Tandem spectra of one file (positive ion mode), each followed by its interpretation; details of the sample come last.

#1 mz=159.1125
57.071[21](C4H9+) 72.045[26](C3H6NO+ (C4H9NO lost)) 102.092[100](C5H12NO+ (C2H3NO lost)) 103.095[9] 114.055[15](C5H8NO2+ (C2H7N lost)) 116.108[3]
ID: C7H15N2O2+; most likely C7H14N2O2 as [M+H]+. No structure assigned. Estimated probability 0.92. RT = 767 s Collision energy 30.

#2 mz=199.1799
69.071[18](C5H9+) 72.045[10](C3H6NO+) 73.041[33](C2H5N2O+) 74.097[100](C4H12N+) 81.071[8](C6H9+) 83.086[13](C6H11+) 95.086[9](C7H11+) 100.076[32](C5H10NO+ (C6H13N lost)) 107.086[10](C8H11+ (C3H12N2O lost)) 121.102[11](C9H13+ (C2H10N2O lost)) 123.117[14](C9H15+ (C2H8N2O lost)) 125.096[13](C8H13O+ (C3H10N2 lost)) 163.147[9] 199.181[86](precursor)
ID: C11H23N2O+; most likely C11H22N2O as [M+H]+. No structure assigned. Estimated probability 0.90. RT = 767 s Collision energy 30.
Chance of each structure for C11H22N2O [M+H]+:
  3-cyclohexyl-1,1-diethylurea, CCN(CC)C(=O)NC1CCCCC1, p=10%
  none of these, p=90%

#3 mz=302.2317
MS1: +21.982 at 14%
57.071[26](C4H9+) 58.066[14] 83.086[14](C6H11+) 95.085[17](C7H11+) 97.065[15](C6H9O+) 109.101[33](C8H13+) 121.102[24](C9H13+) 125.096[25](C8H13O+) 181.158[18] 203.180[100](C15H23+ (CH9NO4 lost)) 238.180[17](C14H24NO2+ (C2H8O2 lost)) 245.174[29] 249.184[18] 267.196[20](C16H27O3+ (H2O + NH3 lost))
ID: Composition C16H32NO4+; not identified further. Estimated probability 0.98. RT = 768 s Collision energy 30.
Chance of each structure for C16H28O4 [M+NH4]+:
  2-methyl-1,4-dioxacycloheptadecane-5,17-dione, CC1COC(=O)CCCCCCCCCCCC(=O)O1, p=8%
  C=CCOC(=O)CCCCCCCCCCCC(=O)O (in silico), p=8%
  O=C1CCCCCCCCCCCC(=O)OCCCO1 (in silico), p=3%
  none of these, p=81%

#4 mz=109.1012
65.039[10](C5H5+ (C3H8 lost)) 67.055[100](C5H7+ (C3H6 lost)) 71.038[21] 81.071[39](C6H9+ (C2H4 lost)) 109.101[96](precursor)
ID: Composition C8H13+; not identified further. Estimated probability 0.99. RT = 769 s Collision energy 30.

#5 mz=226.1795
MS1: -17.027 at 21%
57.071[11](C4H9+) 69.071[11](C5H9+) 81.071[32](C6H9+) 83.086[28](C6H11+) 95.086[29](C7H11+) 97.102[19](C7H13+) 107.086[19](C8H11+) 121.101[19](C9H13+) 163.148[47](C12H19+ (CH5NO2 lost)) 173.133[12](C13H17+ (2 H2O + NH3 lost)) 180.175[91](C12H22N+ (CH2O2 lost)) 181.158[18] 198.185[22] 226.179[100](precursor)
ID: Composition C13H24NO2+; not identified further. May be an in-source fragment. Estimated probability 1.00. RT = 769 s Collision energy 30.

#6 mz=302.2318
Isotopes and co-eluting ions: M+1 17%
69.071[29](C5H9+) 71.007[30] 88.076[26] 109.101[60](C8H13+) 111.081[31](C7H11O+) 121.101[30](C9H13+) 123.118[49](C9H15+) 135.117[24](C10H15+) 137.096[26](C9H13O+) 139.111[32] 158.117[28](C8H16NO2+) 203.180[100](C15H23+ (CH9NO4 lost)) 221.192[24] 249.185[80](C16H25O2+ (2 H2O + NH3 lost))
ID: Composition C16H32NO4+; not identified further. Estimated probability 0.99. RT = 779 s Collision energy 30.

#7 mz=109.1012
67.055[95](C5H7+ (C3H6 lost)) 79.055[10](C6H7+ (C2H6 lost)) 81.071[32](C6H9+ (C2H4 lost)) 82.066[9] 109.101[100](precursor)
ID: Composition C8H13+; not identified further. Estimated probability 1.00. RT = 780 s Collision energy 30.

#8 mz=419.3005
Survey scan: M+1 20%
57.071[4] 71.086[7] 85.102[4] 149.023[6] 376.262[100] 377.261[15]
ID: Unknown. RT = 790 s Collision energy 30.

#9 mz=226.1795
81.071[27](C6H9+) 83.086[30](C6H11+) 93.071[12](C7H9+) 95.087[22](C7H11+) 97.102[19](C7H13+) 100.112[17](C6H14N+) 107.086[19](C8H11+) 111.081[12](C7H11O+) 121.101[15](C9H13+) 163.149[51](C12H19+ (CH5NO2 lost)) 180.175[93](C12H22N+ (CH2O2 lost)) 181.158[18] 198.185[13] 226.179[100](precursor)
ID: Composition C13H24NO2+; not identified further. Estimated probability 1.00. RT = 791 s Collision energy 30.

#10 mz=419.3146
57.071[3] 71.086[7](C5H11+) 85.102[4](C6H13+) 149.023[6](C8H5O3+) 376.262[100](C23H36O4+•) 377.261[14]
ID: C26H43O4+; most likely C26H42O4 as [M+H]+. No structure assigned. Estimated probability 0.99. RT = 792 s Collision energy 30.
Chance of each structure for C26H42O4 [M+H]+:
  Diisononyl phthalate, CC(C)CCCCCCOC(=O)c1ccccc1C(=O)OCCCCCCC(C)C, p=25%
  Maxacalcitol, C=C1C(=CC=C2CCCC3(C)C2CCC3C(C)OCCC(C)(C)O)CC(O)CC1O, p=11%
  Bis(3,5,5-trimethylhexyl) phthalate, CC(CCOC(=O)c1ccccc1C(=O)OCCC(C)CC(C)(C)C)CC(C)(C)C, p=4%
  bis(2-ethylheptyl) benzene-1,2-dicarboxylate, CCCCCC(CC)COC(=O)c1ccccc1C(=O)OCC(CC)CCCCC, p=3%
  Dinonyl phthalate, CCCCCCCCCOC(=O)c1ccccc1C(=O)OCCCCCCCCC, p=3%
  none of these, p=54%

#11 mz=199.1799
69.071[17](C5H9+) 72.045[12](C3H6NO+) 73.040[33](C2H5N2O+) 74.097[100](C4H12N+) 81.071[17](C6H9+) 83.086[18](C6H11+) 85.066[9](C5H9O+) 95.086[11](C7H11+) 100.076[40](C5H10NO+ (C6H13N lost)) 106.964[10] 111.118[8](C8H15+ (C3H8N2O lost)) 121.102[9](C9H13+ (C2H10N2O lost)) 163.148[12] 199.181[94](precursor)
ID: C11H23N2O+; most likely C11H22N2O as [M+H]+. No structure assigned. Estimated probability 0.90. RT = 793 s Collision energy 30.
Chance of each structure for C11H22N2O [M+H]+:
  3-cyclohexyl-1,1-diethylurea, CCN(CC)C(=O)NC1CCCCC1, p=10%
  none of these, p=90%

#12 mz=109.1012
67.055[100](C5H7+ (C3H6 lost)) 81.071[37](C6H9+ (C2H4 lost)) 109.101[86](precursor)
ID: Composition C8H13+; not identified further. Estimated probability 1.00. RT = 795 s Collision energy 30.

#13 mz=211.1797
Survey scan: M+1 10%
69.070[4](C5H9+) 73.041[12](C2H5N2O+) 81.071[5](C6H9+) 83.086[5](C6H11+) 84.081[5](C5H10N+) 95.086[18](C7H11+) 98.097[4](C6H12N+) 109.101[14](C8H13+) 112.113[6](C7H14N+ (C5H9NO lost)) 127.086[52](C6H11N2O+ (C6H12 lost)) 141.102[13](C7H13N2O+ (C5H10 lost)) 151.149[34](C11H19+ (CH4N2O lost)) 168.175[35](C11H22N+ (HNCO lost)) 211.180[100](precursor)
ID: Composition C12H23N2O+; not identified further. Estimated probability 0.97. RT = 797 s Collision energy 30.

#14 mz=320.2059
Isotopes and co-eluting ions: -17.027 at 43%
58.066[100] 81.071[14](C6H9+) 87.045[18](C4H7O2+) 95.086[12](C7H11+) 97.065[19](C6H9O+) 109.101[13](C8H13+) 115.040[69](C5H7O3+) 123.080[20](C8H11O+) 135.117[31](C10H15+) 140.144[35] 153.128[65](C10H17O+) 171.139[20](C10H19O2+) 229.180[15](C13H25O3+ (C2H5NO3 lost)) 242.212[34](C14H28NO2+ (CH2O4 lost))
ID: Composition C15H30NO6+; not identified further. Estimated probability 0.95. RT = 800 s Collision energy 30.

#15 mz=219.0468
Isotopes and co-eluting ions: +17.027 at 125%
53.039[29](C4H5+) 57.071[12] 59.050[25] 71.086[4] 77.039[4] 81.034[4] 83.086[4] 87.045[7](C4H7O2+) 95.049[19](C6H7O+) 105.045[14] 121.101[4] 137.107[11] 141.001[100](C6H5O2S+ from *S(=O)(=O)c1ccccc1) 219.048[74](precursor)
ID: [M+H]+ of C12H10O2S: Diphenylsulfone, O=S(=O)(c1ccccc1)c1ccccc1. Class: Benzene and substituted derivatives. Estimated probability 0.90. RT = 801 s Collision energy 30.
Chance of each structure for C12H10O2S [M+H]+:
  Diphenylsulfone, O=S(=O)(c1ccccc1)c1ccccc1, p=90%
  none of these, p=10%

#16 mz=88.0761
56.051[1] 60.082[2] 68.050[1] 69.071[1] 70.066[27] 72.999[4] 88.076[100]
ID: Unassigned. RT = 803 s Collision energy 30.

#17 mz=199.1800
57.071[9](C4H9+) 69.071[18](C5H9+) 72.045[9](C3H6NO+) 73.040[33](C2H5N2O+) 74.097[100](C4H12N+) 81.071[9](C6H9+) 83.086[20](C6H11+) 85.065[7](C5H9O+) 100.076[35](C5H10NO+ (C6H13N lost)) 107.086[8](C8H11+ (C3H12N2O lost)) 111.117[10](C8H15+ (C3H8N2O lost)) 121.101[8](C9H13+ (C2H10N2O lost)) 163.148[9] 199.181[91](precursor)
ID: C11H23N2O+; most likely C11H22N2O as [M+H]+. No structure assigned. Estimated probability 0.91. RT = 804 s Collision energy 30.
Chance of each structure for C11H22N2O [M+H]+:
  3-cyclohexyl-1,1-diethylurea, CCN(CC)C(=O)NC1CCCCC1, p=10%
  none of these, p=90%

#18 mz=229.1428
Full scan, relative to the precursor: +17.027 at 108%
55.055[11](C4H7+) 67.055[14](C5H7+) 69.070[17](C5H9+) 81.070[66](C6H9+) 83.086[31](C6H11+) 88.076[12] 95.086[62](C7H11+) 97.102[14](C7H13+) 109.101[44](C8H13+) 151.149[14](C11H19+ (CH2O4 lost)) 155.107[100](C9H15O2+ (C3H6O2 lost)) 175.149[31] 183.102[49](C10H15O3+ (C2H6O lost)) 212.164[12]
ID: C12H21O4+; most likely C12H20O4 as [M+H]+. No structure assigned. Estimated probability 0.99. RT = 804 s Collision energy 30.

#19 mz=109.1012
67.055[100](C5H7+ (C3H6 lost)) 72.091[14] 79.056[11] 81.071[29](C6H9+ (C2H4 lost)) 97.972[9] 100.137[10] 109.101[76](precursor)
ID: Composition C8H13+; not identified further. Estimated probability 1.00. RT = 806 s Collision energy 30.

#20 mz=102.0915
57.071[7](C4H9+ (CH3NO lost)) 58.066[43](C3H8N+ (C2H4O lost)) 71.050[4] 72.082[20](C4H10N+ (CH2O lost)) 74.097[100](C4H12N+ (CO lost)) 87.069[5]
ID: Composition C5H12NO+; not identified further. Estimated probability 0.94. RT = 810 s Collision energy 30.

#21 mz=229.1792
67.055[24](C5H7+) 69.070[26](C5H9+) 71.050[14](C4H7O+) 81.071[49](C6H9+) 83.086[40](C6H11+) 88.076[25] 95.086[100](C7H11+) 97.102[22](C7H13+) 109.101[49](C8H13+) 121.101[16](C9H13+) 133.101[15](C10H13+ (C3H12O3 lost)) 151.149[15](C11H19+ (C2H6O3 lost)) 161.133[17](C12H17+ (CH8O3 lost)) 175.149[35](C13H19+ (3 H2O lost))
ID: C13H25O3+; most likely C13H24O3 as [M+H]+. No structure assigned. Estimated probability 0.96. RT = 810 s Collision energy 30.

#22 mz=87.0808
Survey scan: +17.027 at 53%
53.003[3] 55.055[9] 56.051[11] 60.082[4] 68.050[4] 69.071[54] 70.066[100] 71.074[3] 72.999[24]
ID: No annotation. RT = 810 s Collision energy 30.

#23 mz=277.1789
57.071[10](C4H9+) 81.071[4](C6H9+) 95.086[4](C7H11+) 97.065[3] 107.086[3] 109.065[4] 115.075[3] 123.080[5](C8H11O+) 124.084[4] 149.023[5](C8H5O3+) 157.102[3] 235.169[93](C15H23O2+ (C2H2O lost)) 236.174[4] 277.182[100](precursor)
ID: Composition C17H25O3+; not identified further. Estimated probability 0.99. RT = 811 s Collision energy 30.
Chance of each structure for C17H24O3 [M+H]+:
  CC(=O)OC1CCC2(C)C3CCC(=O)C=C3CCC12C, p=11%
  (2,6-ditert-butyl-4-formylphenyl) acetate, CC(=O)Oc1c(C(C)(C)C)cc(C=O)cc1C(C)(C)C, p=4%
  none of these, p=85%

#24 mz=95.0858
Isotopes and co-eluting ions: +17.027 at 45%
55.055[20](C4H7+ (C3H4 lost)) 67.055[89](C5H7+ (C2H4 lost)) 68.050[13] 95.086[100](precursor)
ID: Composition C7H11+; not identified further. Estimated probability 0.99. RT = 813 s Collision energy 30.

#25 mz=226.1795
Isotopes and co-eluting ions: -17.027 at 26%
69.988[15] 81.071[25](C6H9+) 83.086[26](C6H11+) 95.086[23](C7H11+) 97.102[26](C7H13+) 107.086[25](C8H11+) 109.101[16](C8H13+) 121.101[21](C9H13+) 163.149[56](C12H19+ (CH5NO2 lost)) 180.175[92](C12H22N+ (CH2O2 lost)) 181.158[17] 198.185[15] 208.168[13] 226.179[100](precursor)
ID: Composition C13H24NO2+; not identified further. Estimated probability 1.00. RT = 814 s Collision energy 30.
Chance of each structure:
  13-amino-13-oxotridecanoic acid, NC(=O)CCCCCCCCCCCC(=O)O as [M+H-H2O]+ (in silico), p=9%
  azacyclotetradecane-2,14-dione, O=C1CCCCCCCCCCCC(=O)N1 as [M+H]+, p=3%
  12-(methylamino)-12-oxododecanoic acid, CNC(=O)CCCCCCCCCCC(=O)O as [M+H-H2O]+, p=3%
  none of these, p=85%

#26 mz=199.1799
57.071[10](C4H9+) 69.071[18](C5H9+) 72.045[9](C3H6NO+) 73.040[39](C2H5N2O+) 74.097[100](C4H12N+) 81.071[19](C6H9+) 83.086[14](C6H11+) 97.101[9](C7H13+) 100.076[35](C5H10NO+ (C6H13N lost)) 111.117[11](C8H15+ (C3H8N2O lost)) 121.101[8](C9H13+ (C2H10N2O lost)) 163.148[9] 181.086[9] 199.181[92](precursor)
ID: C11H23N2O+; most likely C11H22N2O as [M+H]+. No structure assigned. Estimated probability 0.90. RT = 815 s Collision energy 30.
Chance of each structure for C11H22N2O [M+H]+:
  3-cyclohexyl-1,1-diethylurea, CCN(CC)C(=O)NC1CCCCC1, p=10%
  none of these, p=90%

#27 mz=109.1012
67.055[100](C5H7+ (C3H6 lost)) 81.071[42](C6H9+ (C2H4 lost)) 109.101[90](precursor)
ID: Composition C8H13+; not identified further. Estimated probability 1.00. RT = 816 s Collision energy 30.

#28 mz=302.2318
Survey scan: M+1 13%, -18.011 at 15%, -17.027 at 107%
81.071[5](C6H9+) 95.086[10](C7H11+) 97.065[5](C6H9O+) 109.065[4] 115.040[4](C5H7O3+) 121.101[5](C9H13+) 123.080[6](C8H11O+) 151.112[8](C10H15O+) 169.122[7](C10H17O2+) 221.189[4] 249.184[52] 267.196[100](C16H27O3+ (H2O + NH3 lost)) 268.197[10] 284.224[5]
ID: C16H32NO4+; most likely C16H28O4 as [M+NH4]+. No structure assigned. Estimated probability 0.95. RT = 819 s Collision energy 30.

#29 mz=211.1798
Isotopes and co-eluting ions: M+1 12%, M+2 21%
57.071[6](C4H9+) 69.071[3](C5H9+) 70.066[3](C4H8N+) 73.040[12](C2H5N2O+) 81.071[5](C6H9+) 83.086[4](C6H11+) 95.086[24](C7H11+) 98.097[7](C6H12N+) 109.101[16](C8H13+) 113.071[6](C5H9N2O+ (C7H14 lost)) 141.102[7](C7H13N2O+ (C5H10 lost)) 151.149[21](C11H19+ (CH4N2O lost)) 168.175[13](C11H22N+ (HNCO lost)) 211.180[100](precursor)
ID: C12H23N2O+; most likely C12H22N2O as [M+H]+. No structure assigned. Estimated probability 0.93. RT = 820 s Collision energy 30.

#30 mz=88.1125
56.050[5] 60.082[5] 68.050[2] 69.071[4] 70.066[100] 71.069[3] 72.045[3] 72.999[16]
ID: Not annotated. RT = 823 s Collision energy 30.

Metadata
Species: Homo sapiens
Instrument: Agilent 6545 QTOF
Strain: MDA-MB-231
Genotype: control (empty vector)
Material: breast cancer cells
Extract: 80% methanol
Sample: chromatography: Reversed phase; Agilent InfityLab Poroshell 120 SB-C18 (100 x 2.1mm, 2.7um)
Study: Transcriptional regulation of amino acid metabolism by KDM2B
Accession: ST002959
